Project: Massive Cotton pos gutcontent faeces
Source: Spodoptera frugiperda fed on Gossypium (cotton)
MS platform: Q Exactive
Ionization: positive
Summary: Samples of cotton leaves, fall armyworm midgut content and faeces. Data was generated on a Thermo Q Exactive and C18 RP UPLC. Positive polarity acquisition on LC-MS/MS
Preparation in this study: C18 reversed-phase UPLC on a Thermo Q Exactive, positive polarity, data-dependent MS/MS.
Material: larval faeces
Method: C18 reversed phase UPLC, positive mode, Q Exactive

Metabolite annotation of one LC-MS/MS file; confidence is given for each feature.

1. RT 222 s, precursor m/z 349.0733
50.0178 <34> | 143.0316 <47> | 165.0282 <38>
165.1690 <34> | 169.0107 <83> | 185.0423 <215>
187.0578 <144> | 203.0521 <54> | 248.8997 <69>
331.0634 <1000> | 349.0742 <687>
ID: Likely formula C11H18O11 ([M+Na]+, ion C11H18NaO11+). Estimated probability 0.96.
Peak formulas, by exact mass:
  349.0742 = precursor
  331.0634 = C11H16NaO10+ (loss of H2O)
  187.0578 = C6H12NaO5+
  185.0423 = C6H10NaO5+
  169.0107 = C5H6NaO5+
  143.0316 = C4H8NaO4+

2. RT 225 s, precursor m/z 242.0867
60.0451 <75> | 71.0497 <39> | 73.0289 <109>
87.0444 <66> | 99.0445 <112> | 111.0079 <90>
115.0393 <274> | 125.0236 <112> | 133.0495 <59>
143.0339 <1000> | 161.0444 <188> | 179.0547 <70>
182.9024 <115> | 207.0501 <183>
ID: Likely formula C7H12O8 ([M+NH4]+, ion C7H16NO8+). Likely class: Organooxygen compounds. Estimated probability 0.99.
Peak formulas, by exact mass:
  207.0501 = C7H11O7+ (loss of H2O + NH3)
  179.0547 = C6H11O6+ (loss of CH5NO2)
  161.0444 = C6H9O5+ (loss of CH7NO3)
  143.0339 = C6H7O4+ (loss of CH9NO4)
  133.0495 = C5H9O4+
  125.0236 = C6H5O3+
  115.0393 = C5H7O3+
  111.0079 = C5H3O3+
  99.0445 = C5H7O2+
  87.0444 = C4H7O2+
  73.0289 = C3H5O2+
Possible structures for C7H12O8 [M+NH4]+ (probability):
  2,3,5-trihydroxy-4-methoxyhexanedioic acid, COC(C(O)C(=O)O)C(O)C(O)C(=O)O 5%
  O=COCC(O)C(O)C(O)C(O)C(=O)O (in silico) 5%
  2,3,4-trihydroxy-5-methoxyhexanedioic acid, COC(C(=O)O)C(O)C(O)C(O)C(=O)O (in silico) 3%
  not listed 87%

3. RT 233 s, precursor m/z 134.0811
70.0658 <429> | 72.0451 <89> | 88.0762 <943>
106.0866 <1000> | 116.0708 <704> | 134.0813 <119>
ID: Neutral formula C5H11NO3 ([M+H]+); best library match N,N-Bis(2-hydroxyethyl)formamide, SMILES O=CN(CCO)CCO. Stereochemistry is not determined.
Peak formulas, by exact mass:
  134.0813 = precursor
  116.0708 = C5H10NO2+ (loss of H2O)
  106.0866 = C4H12NO2+ (loss of CO)
  88.0762 = C4H10NO+ (loss of CH2O2)
  72.0451 = C3H6NO+ (loss of C2H6O2)
  70.0658 = C4H8N+ (loss of CH2O2 + H2O)

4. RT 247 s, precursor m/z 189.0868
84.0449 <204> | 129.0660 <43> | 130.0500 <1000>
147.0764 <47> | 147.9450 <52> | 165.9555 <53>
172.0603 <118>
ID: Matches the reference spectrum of Aceglutamide. Formula C7H12N2O4, ion [M+H]+, structure CC(=O)NC(CCC(N)=O)C(=O)O. Compound class: Organic acids and derivatives > Carboxylic acids and derivatives.
Peak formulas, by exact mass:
  172.0603 = C7H10NO4+ (loss of NH3)
  147.0764 = C5H11N2O3+ (loss of C2H2O)
  130.0500 = C5H8NO3+ (loss of C2H5NO)
  129.0660 = C5H9N2O2+ (loss of C2H4O2)
  84.0449 = C4H6NO+

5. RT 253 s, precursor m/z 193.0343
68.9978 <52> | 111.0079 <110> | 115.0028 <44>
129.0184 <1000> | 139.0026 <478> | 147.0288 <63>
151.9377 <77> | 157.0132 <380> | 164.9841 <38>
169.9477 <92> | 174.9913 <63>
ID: Level 2: Citric acid | C6H8O7 | [M+H]+ | O=C(O)CC(O)(CC(=O)O)C(=O)O. Class: Organic acids and derivatives / Carboxylic acids and derivatives.
Peak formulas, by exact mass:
  157.0132 = C6H5O5+ (loss of 2 H2O)
  147.0288 = C5H7O5+ (loss of CH2O2)
  129.0184 = C5H5O4+ (loss of CH2O2 + H2O)
  115.0028 = C4H3O4+ (loss of C2H6O3)
  111.0079 = C5H3O3+ (loss of CH6O4)
  68.9978 = C3HO2+

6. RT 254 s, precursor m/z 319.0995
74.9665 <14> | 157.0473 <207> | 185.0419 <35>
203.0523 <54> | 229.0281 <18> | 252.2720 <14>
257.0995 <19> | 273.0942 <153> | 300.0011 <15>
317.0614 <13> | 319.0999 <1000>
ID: Likely formula C11H20O9 ([M+Na]+, ion C11H20NaO9+). Estimated probability 0.98.
Peak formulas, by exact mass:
  319.0999 = precursor
  273.0942 = C10H18NaO7+ (loss of CH2O2)
  257.0995 = C10H18NaO6+ (loss of CH2O3)
  203.0523 = C6H12NaO6+
  185.0419 = C6H10NaO5+
  157.0473 = C5H10NaO4+

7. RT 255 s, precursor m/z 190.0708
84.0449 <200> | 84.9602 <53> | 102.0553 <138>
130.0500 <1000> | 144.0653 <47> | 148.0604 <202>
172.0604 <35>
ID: N-acetyl-dl-glutamic acid, C7H11NO5, [M+H]+, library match (level 2). SMILES CC(O)=NC(CCC(=O)O)C(=O)O No standard was run, so an isomer is possible. Belongs to Organic acids and derivatives > Carboxylic acids and derivatives.
Peak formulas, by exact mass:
  172.0604 = C7H10NO4+ (loss of H2O)
  148.0604 = C5H10NO4+ (loss of C2H2O)
  144.0653 = C6H10NO3+ (loss of CH2O2)
  130.0500 = C5H8NO3+ (loss of C2H4O2)
  102.0553 = C4H8NO2+ (loss of C3H4O3)
  84.0449 = C4H6NO+

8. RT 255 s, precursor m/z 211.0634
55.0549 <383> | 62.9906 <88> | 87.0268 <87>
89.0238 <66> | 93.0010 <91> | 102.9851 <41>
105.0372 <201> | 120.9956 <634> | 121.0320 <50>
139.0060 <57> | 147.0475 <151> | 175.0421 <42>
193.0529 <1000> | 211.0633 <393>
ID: Ion formula C7H15O5S+; adduct and structure open. Estimated probability 0.94.
Peak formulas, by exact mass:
  211.0633 = precursor
  193.0529 = C7H13O4S+ (loss of H2O)
  175.0421 = C7H11O3S+ (loss of 2 H2O)
  147.0475 = C6H11O2S+ (loss of CH2O2 + H2O)
  139.0060 = C3H7O4S+ (loss of C4H8O)
  121.0320 = C4H9O2S+ (loss of C3H6O3)
  120.9956 = C3H5O3S+ (loss of C4H10O2)
  105.0372 = C4H9OS+
  102.9851 = C3H3O2S+
  93.0010 = C2H5O2S+
  89.0238 = C3H5O3+
  87.0268 = C4H7S+
  62.9906 = CH3OS+
  55.0549 = C4H7+

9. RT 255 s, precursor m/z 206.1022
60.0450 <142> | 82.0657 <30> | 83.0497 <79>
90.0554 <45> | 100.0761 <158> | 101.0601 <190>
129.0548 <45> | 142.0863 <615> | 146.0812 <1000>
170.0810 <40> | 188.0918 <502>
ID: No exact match. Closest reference: Alaremycin 2, CC(=O)NC(C)C(=O)CCC(=O)O ([M+H]+ 188.0917), shifted by +18.0106 (+H2O). Ion formula C8H16NO5+. The scaffold is a hypothesis.
Peak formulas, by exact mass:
  188.0918 = C8H14NO4+ (loss of H2O)
  170.0810 = C8H12NO3+ (loss of 2 H2O)
  146.0812 = C6H12NO3+ (loss of C2H4O2)
  142.0863 = C7H12NO2+ (loss of CH2O2 + H2O)
  129.0548 = C6H9O3+ (loss of C2H7NO2)
  101.0601 = C5H9O2+
  100.0761 = C5H10NO+
  90.0554 = C3H8NO2+
  83.0497 = C5H7O+
  82.0657 = C5H8N+
  60.0450 = C2H6NO+

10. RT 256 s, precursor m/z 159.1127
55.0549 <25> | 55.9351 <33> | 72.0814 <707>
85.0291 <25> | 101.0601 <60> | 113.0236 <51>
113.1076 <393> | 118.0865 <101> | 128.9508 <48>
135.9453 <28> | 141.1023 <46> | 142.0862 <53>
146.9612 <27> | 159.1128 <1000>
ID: Likely formula C7H14N2O2 ([M+H]+, ion C7H15N2O2+). Likely class: Carboxylic acids and derivatives. Estimated probability 0.98.
Peak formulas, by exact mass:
  159.1128 = precursor
  142.0862 = C7H12NO2+ (loss of NH3)
  141.1023 = C7H13N2O+ (loss of H2O)
  118.0865 = C5H12NO2+ (loss of C2H3N)
  113.1076 = C6H13N2+ (loss of CH2O2)
  101.0601 = C5H9O2+ (loss of C2H6N2)
  72.0814 = C4H10N+ (loss of C3H5NO2)
Possible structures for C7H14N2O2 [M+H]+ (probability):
  CC(=N)NC(C(=O)O)C(C)C (in silico) 16%
  not listed 84%

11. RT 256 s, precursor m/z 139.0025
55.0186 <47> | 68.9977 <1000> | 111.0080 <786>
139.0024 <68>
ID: Ion formula C6H3O4+; adduct and structure open. Estimated probability 1.00.
Peak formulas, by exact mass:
  139.0024 = precursor
  111.0080 = C5H3O3+ (loss of CO)
  68.9977 = C3HO2+ (loss of C3H2O2)
  55.0186 = C3H3O+ (loss of C3O3)
Possible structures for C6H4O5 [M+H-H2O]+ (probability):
  2-hydroxy-6-oxopyran-4-carboxylic acid, O=C(O)c1cc(O)oc(=O)c1 5%
  4-hydroxy-6-oxopyran-3-carboxylic acid, O=C(O)c1coc(=O)cc1O 5%
  4-hydroxy-6-oxopyran-2-carboxylic acid, O=C(O)c1cc(O)cc(=O)o1 4%
  not listed 86%

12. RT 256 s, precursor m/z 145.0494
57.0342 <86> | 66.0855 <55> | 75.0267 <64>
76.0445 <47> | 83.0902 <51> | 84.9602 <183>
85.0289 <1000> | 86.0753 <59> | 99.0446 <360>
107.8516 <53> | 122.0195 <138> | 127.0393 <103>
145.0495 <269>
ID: Ion formula C6H9O4+; adduct and structure open. Estimated probability 1.00.
Peak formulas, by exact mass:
  145.0495 = precursor
  127.0393 = C6H7O3+ (loss of H2O)
  99.0446 = C5H7O2+ (loss of CH2O2)
  85.0289 = C4H5O2+ (loss of C2H4O2)
  57.0342 = C3H5O+ (loss of C3H4O3)

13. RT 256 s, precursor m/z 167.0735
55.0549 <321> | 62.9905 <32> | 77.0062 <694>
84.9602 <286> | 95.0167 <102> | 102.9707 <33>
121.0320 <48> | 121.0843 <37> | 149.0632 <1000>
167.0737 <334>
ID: Likely formula C6H14O3S ([M+H]+, ion C6H15O3S+). Likely class: Sulfonyls. Estimated probability 0.99.
Peak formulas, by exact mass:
  167.0737 = precursor
  149.0632 = C6H13O2S+ (loss of H2O)
  121.0320 = C4H9O2S+ (loss of C2H6O)
  95.0167 = C2H7O2S+ (loss of C4H8O)
  77.0062 = C2H5OS+ (loss of C4H10O2)
  55.0549 = C4H7+

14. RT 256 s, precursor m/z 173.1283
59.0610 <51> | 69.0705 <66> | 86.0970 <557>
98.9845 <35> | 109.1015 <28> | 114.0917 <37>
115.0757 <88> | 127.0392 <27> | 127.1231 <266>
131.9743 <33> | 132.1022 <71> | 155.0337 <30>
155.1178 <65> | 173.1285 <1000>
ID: Likely formula C8H16N2O2 ([M+H]+, ion C8H17N2O2+). Likely class: Carboxylic acids and derivatives. Estimated probability 0.95.
Peak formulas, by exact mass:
  173.1285 = precursor
  155.1178 = C8H15N2O+ (loss of H2O)
  132.1022 = C6H14NO2+ (loss of C2H3N)
  127.1231 = C7H15N2+ (loss of CH2O2)
  115.0757 = C6H11O2+ (loss of C2H6N2)
  114.0917 = C6H12NO+ (loss of C2H5NO)
  86.0970 = C5H12N+ (loss of C3H5NO2)
  69.0705 = C5H9+
  59.0610 = C2H7N2+
Possible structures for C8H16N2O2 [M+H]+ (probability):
  CC(N)=NC(CC(C)C)C(=O)O (in silico) 13%
  not listed 87%

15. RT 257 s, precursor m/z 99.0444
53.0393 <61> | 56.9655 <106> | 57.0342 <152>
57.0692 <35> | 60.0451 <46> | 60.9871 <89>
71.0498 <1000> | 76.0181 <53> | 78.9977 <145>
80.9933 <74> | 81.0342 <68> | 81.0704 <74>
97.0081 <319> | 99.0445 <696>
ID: Ion formula C5H7O2+; adduct and structure open. Estimated probability 1.00.
Peak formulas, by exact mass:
  99.0445 = precursor
  81.0342 = C5H5O+ (loss of H2O)
  71.0498 = C4H7O+ (loss of CO)
  57.0342 = C3H5O+ (loss of C2H2O)
  53.0393 = C4H5+ (loss of CH2O2)

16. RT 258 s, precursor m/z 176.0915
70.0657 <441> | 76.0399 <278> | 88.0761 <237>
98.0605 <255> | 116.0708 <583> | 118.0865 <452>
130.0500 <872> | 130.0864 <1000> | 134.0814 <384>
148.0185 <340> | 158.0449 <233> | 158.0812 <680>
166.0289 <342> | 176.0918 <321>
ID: Likely formula C7H13NO4 ([M+H]+, ion C7H14NO4+). Likely class: Carboxylic acids and derivatives. Estimated probability 0.95.
Peak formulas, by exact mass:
  176.0918 = precursor
  158.0812 = C7H12NO3+ (loss of H2O)
  134.0814 = C5H12NO3+ (loss of C2H2O)
  130.0864 = C6H12NO2+ (loss of CH2O2)
  130.0500 = C5H8NO3+ (loss of C2H6O)
  118.0865 = C5H12NO2+ (loss of C2H2O2)
  116.0708 = C5H10NO2+ (loss of C2H4O2)
  98.0605 = C5H8NO+ (loss of C2H6O3)
  88.0761 = C4H10NO+ (loss of C3H4O3)
  76.0399 = C2H6NO2+
  70.0657 = C4H8N+
Possible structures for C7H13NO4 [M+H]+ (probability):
  2-acetamido-5-hydroxypentanoic acid, CC(=O)NC(CCCO)C(=O)O (in silico) 12%
  2-acetamido-4-hydroxypentanoic acid, CC(=O)NC(CC(C)O)C(=O)O 5%
  not listed 83%

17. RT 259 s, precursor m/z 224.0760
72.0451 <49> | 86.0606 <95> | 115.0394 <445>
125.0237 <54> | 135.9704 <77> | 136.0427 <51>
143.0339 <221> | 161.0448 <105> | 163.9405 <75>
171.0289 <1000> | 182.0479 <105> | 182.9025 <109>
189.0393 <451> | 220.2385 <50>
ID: Likely formula C7H10O7 ([M+NH4]+, ion C7H14NO7+). Estimated probability 0.99.
Peak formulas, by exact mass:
  189.0393 = C7H9O6+ (loss of H2O + NH3)
  171.0289 = C7H7O5+ (loss of 2 H2O + NH3)
  161.0448 = C6H9O5+ (loss of CH5NO2)
  143.0339 = C6H7O4+ (loss of CH7NO3)
  125.0237 = C6H5O3+ (loss of CH9NO4)
  115.0394 = C5H7O3+
Possible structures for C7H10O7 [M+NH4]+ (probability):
  Homocitric acid, O=C(O)CCC(O)(CC(=O)O)C(=O)O 22%
  Homoisocitric acid, O=C(O)CCC(C(=O)O)C(O)C(=O)O 13%
  2-methylisocitrate, CC(O)(C(=O)O)C(CC(=O)O)C(=O)O 6%
  2-methylcitrate, CC(C(=O)O)C(O)(CC(=O)O)C(=O)O 3%
  1-hydroxy-2-methylpropane-1,2,3-tricarboxylic acid, CC(CC(=O)O)(C(=O)O)C(O)C(=O)O 3%
  not listed 53%

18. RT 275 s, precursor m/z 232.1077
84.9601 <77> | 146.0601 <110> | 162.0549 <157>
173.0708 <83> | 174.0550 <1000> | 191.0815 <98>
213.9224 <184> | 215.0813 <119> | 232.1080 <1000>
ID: Ion formula C12H14N3O2+; adduct and structure open. Estimated probability 0.99.
Peak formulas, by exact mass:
  232.1080 = precursor
  215.0813 = C12H11N2O2+ (loss of NH3)
  191.0815 = C10H11N2O2+ (loss of C2H3N)
  174.0550 = C10H8NO2+ (loss of C2H6N2)
  173.0708 = C10H9N2O+ (loss of C2H5NO)
  162.0549 = C9H8NO2+ (loss of C3H6N2)
  146.0601 = C9H8NO+ (loss of C3H6N2O)

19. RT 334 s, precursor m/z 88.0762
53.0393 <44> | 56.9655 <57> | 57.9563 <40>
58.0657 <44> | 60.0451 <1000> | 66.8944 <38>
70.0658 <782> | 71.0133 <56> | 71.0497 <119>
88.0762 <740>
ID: Likely formula C4H9NO ([M+H]+, ion C4H10NO+). Estimated probability 0.91.
Peak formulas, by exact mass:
  88.0762 = precursor
  71.0497 = C4H7O+ (loss of NH3)
  70.0658 = C4H8N+ (loss of H2O)
  60.0451 = C2H6NO+ (loss of C2H4)
  58.0657 = C3H8N+ (loss of CH2O)
  53.0393 = C4H5+ (loss of H2O + NH3)
Possible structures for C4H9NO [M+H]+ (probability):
  N-ethylacetamide, CCNC(C)=O 43%
  3-methylazetidin-2-ol, CC1CNC1O 6%
  1-methylazetidin-2-ol, CN1CCC1O 6%
  2-methylazetidin-2-ol, CC1(O)CCN1 4%
  not listed 41%

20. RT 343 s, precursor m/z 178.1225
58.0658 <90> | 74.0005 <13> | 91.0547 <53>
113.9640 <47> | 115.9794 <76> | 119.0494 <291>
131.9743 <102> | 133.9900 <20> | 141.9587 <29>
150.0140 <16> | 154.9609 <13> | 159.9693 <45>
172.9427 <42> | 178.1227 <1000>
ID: Ion formula C11H16NO+; adduct and structure open. Estimated probability 0.96.
Peak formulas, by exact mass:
  178.1227 = precursor
  119.0494 = C8H7O+ (loss of C3H9N)
  91.0547 = C7H7+ (loss of C4H9NO)
  58.0658 = C3H8N+
Possible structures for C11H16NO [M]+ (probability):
  (2-formylphenyl)methyl-trimethylazanium, C[N+](C)(C)Cc1ccccc1C=O 33%
  trimethyl(phenacyl)azanium, C[N+](C)(C)CC(=O)c1ccccc1 12%
  (4-formylphenyl)methyl-trimethylazanium, C[N+](C)(C)Cc1ccc(C=O)cc1 9%
  trimethyl-(4-methylbenzoyl)azanium, Cc1ccc(C(=O)[N+](C)(C)C)cc1 4%
  (3-formylphenyl)methyl-trimethylazanium, C[N+](C)(C)Cc1cccc(C=O)c1 3%
  not listed 39%

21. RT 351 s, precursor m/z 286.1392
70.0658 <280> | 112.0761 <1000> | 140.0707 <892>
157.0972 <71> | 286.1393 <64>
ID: Likely formula C12H19N3O5 ([M+H]+, ion C12H20N3O5+). Likely class: Carboxylic acids and derivatives. Estimated probability 1.00.
Peak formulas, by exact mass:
  286.1393 = precursor
  157.0972 = C7H13N2O2+
  140.0707 = C7H10NO2+
  112.0761 = C6H10NO+
  70.0658 = C4H8N+
Possible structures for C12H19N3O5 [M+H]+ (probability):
  CC(=O)N1CCCC1C(=O)NC(CCC(N)=O)C(=O)O (in silico) 15%
  not listed 85%

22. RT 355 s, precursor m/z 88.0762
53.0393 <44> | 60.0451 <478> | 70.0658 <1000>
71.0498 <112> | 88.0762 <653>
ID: Likely formula C4H9NO ([M+H]+, ion C4H10NO+). Estimated probability 0.90.
Peak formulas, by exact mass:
  88.0762 = precursor
  71.0498 = C4H7O+ (loss of NH3)
  70.0658 = C4H8N+ (loss of H2O)
  60.0451 = C2H6NO+ (loss of C2H4)
  53.0393 = C4H5+ (loss of H2O + NH3)
Possible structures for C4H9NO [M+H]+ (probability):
  N-ethylacetamide, CCNC(C)=O 43%
  3-methylazetidin-2-ol, CC1CNC1O 6%
  1-methylazetidin-2-ol, CN1CCC1O 6%
  2-methylazetidin-2-ol, CC1(O)CCN1 4%
  not listed 41%

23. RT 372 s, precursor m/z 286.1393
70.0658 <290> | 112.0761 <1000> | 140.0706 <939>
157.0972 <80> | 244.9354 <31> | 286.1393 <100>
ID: Likely formula C12H19N3O5 ([M+H]+, ion C12H20N3O5+). Likely class: Carboxylic acids and derivatives. Estimated probability 1.00.
Peak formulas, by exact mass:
  286.1393 = precursor
  157.0972 = C7H13N2O2+
  140.0706 = C7H10NO2+
  112.0761 = C6H10NO+
  70.0658 = C4H8N+
Possible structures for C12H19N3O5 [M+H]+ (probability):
  CC(=O)N1CCCC1C(=O)NC(CCC(N)=O)C(=O)O (in silico) 15%
  not listed 85%

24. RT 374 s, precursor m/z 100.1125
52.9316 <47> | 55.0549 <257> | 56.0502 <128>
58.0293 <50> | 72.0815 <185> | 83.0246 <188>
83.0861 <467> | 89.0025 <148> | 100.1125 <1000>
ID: Likely formula C6H13N ([M+H]+, ion C6H14N+). Likely class: Organonitrogen compounds. Estimated probability 0.95.
Peak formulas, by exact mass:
  100.1125 = precursor
  83.0861 = C6H11+ (loss of NH3)
  72.0815 = C4H10N+ (loss of C2H4)
  56.0502 = C3H6N+ (loss of C3H8)
  55.0549 = C4H7+ (loss of C2H7N)
Possible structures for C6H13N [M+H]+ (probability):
  Cyclohexylamine, NC1CCCCC1 17%
  1,2-dimethylcyclobutan-1-amine, CC1CCC1(C)N 5%
  not listed 78%

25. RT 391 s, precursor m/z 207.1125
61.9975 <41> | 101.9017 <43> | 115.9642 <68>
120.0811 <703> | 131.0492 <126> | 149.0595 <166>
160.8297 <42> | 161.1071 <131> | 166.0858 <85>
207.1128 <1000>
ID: Likely formula C11H14N2O2 ([M+H]+, ion C11H15N2O2+). Likely class: Carboxylic acids and derivatives. Estimated probability 0.98.
Peak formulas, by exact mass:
  207.1128 = precursor
  166.0858 = C9H12NO2+ (loss of C2H3N)
  161.1071 = C10H13N2+ (loss of CH2O2)
  149.0595 = C9H9O2+ (loss of C2H6N2)
  131.0492 = C9H7O+ (loss of C2H8N2O)
  120.0811 = C8H10N+ (loss of C3H5NO2)
Possible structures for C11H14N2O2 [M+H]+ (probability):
  CC(=N)NC(Cc1ccccc1)C(=O)O (in silico) 20%
  not listed 80%

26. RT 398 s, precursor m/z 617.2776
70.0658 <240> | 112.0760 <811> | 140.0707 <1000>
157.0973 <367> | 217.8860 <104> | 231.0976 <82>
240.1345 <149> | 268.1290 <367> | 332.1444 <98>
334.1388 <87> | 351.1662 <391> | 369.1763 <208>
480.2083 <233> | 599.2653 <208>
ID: Likely formula C25H40N6O12 ([M+H]+, ion C25H41N6O12+). Likely class: Polypeptides. Estimated probability 0.96.
Peak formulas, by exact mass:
  480.2083 = C20H34NO12+
  369.1763 = C15H29O10+
  240.1345 = C11H18N3O3+
  231.0976 = C9H15N2O5+
  157.0973 = C7H13N2O2+
  140.0707 = C7H10NO2+
  112.0760 = C6H10NO+
  70.0658 = C4H8N+
Possible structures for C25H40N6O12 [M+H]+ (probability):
  CC(=O)N1CCCC1C(=O)NC(CCC(N)=O)C(=O)NC(C(=O)NC(CCC(=O)O)C(=O)NC(C(=O)O)C(C)O)C(C)O (in silico) 19%
  not listed 81%

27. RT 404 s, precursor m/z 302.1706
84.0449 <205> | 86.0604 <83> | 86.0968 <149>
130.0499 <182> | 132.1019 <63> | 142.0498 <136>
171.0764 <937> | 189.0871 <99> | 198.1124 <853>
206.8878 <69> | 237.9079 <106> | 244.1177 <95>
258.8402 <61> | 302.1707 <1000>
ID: Likely formula C13H23N3O5 ([M+H]+, ion C13H24N3O5+). Likely class: Carboxylic acids and derivatives. Estimated probability 0.91.
Peak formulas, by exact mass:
  302.1707 = precursor
  244.1177 = C11H18NO5+ (loss of C2H6N2)
  198.1124 = C10H16NO3+
  189.0871 = C7H13N2O4+
  171.0764 = C7H11N2O3+
  142.0498 = C6H8NO3+
  132.1019 = C6H14NO2+
  130.0499 = C5H8NO3+
  86.0968 = C5H12N+
  86.0604 = C4H8NO+
  84.0449 = C4H6NO+

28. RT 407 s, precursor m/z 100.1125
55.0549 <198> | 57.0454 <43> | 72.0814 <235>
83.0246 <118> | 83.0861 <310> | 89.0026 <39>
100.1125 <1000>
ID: Likely formula C6H13N ([M+H]+, ion C6H14N+). Likely class: Organonitrogen compounds. Estimated probability 0.97.
Peak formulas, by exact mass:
  100.1125 = precursor
  83.0861 = C6H11+ (loss of NH3)
  72.0814 = C4H10N+ (loss of C2H4)
  55.0549 = C4H7+ (loss of C2H7N)
Possible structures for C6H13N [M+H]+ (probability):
  Cyclohexylamine, NC1CCCCC1 18%
  1,2-dimethylcyclobutan-1-amine, CC1CCC1(C)N 5%
  not listed 77%

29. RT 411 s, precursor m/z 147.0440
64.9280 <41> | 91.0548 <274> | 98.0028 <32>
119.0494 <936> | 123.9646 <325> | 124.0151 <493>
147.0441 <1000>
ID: Ion formula C9H7O2+; adduct and structure open. Estimated probability 1.00.
Peak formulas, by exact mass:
  147.0441 = precursor
  119.0494 = C8H7O+ (loss of CO)
  91.0548 = C7H7+ (loss of C2O2)

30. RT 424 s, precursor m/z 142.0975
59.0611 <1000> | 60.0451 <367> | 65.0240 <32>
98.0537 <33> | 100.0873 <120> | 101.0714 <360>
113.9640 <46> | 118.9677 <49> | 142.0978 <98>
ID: Ion formula C6H12N3O+; adduct and structure open. Likely class: Carboxylic acids and derivatives. Estimated probability 0.98.
Peak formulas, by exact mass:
  142.0978 = precursor
  101.0714 = C4H9N2O+ (loss of C2H3N)
  100.0873 = C4H10N3+ (loss of C2H2O)
  60.0451 = C2H6NO+ (loss of C4H6N2)
  59.0611 = C2H7N2+ (loss of C4H5NO)
